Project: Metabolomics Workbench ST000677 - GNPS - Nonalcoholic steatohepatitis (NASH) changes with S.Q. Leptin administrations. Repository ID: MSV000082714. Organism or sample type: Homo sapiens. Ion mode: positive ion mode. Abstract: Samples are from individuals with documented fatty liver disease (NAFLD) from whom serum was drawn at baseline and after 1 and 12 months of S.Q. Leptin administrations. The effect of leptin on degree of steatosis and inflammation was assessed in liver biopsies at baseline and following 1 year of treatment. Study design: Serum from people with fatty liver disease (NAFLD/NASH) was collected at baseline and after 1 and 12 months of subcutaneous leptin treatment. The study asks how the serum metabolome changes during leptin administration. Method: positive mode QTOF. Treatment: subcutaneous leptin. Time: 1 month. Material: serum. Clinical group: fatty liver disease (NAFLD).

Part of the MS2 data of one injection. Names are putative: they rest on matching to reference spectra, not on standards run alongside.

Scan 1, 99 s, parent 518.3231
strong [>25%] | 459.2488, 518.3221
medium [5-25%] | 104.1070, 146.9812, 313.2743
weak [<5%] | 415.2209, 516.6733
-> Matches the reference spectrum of LPC 16:0: C24H50NO7P, ion [M+Na]+.
Fragment ions: 104.1070 = C5H14NO+; 146.9812 = C2H5NaO4P+; 313.2743 = C19H37O3+; 459.2488 = C21H41NaO7P+ (C3H9N lost); 518.3221 = C24H50NNaO7P+ precursor

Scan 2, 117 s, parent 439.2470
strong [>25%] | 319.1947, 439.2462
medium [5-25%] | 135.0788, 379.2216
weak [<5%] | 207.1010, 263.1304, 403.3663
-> Unknown.

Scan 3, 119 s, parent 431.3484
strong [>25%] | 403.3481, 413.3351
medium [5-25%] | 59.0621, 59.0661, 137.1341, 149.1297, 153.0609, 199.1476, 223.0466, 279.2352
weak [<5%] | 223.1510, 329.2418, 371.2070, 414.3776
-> Unknown.
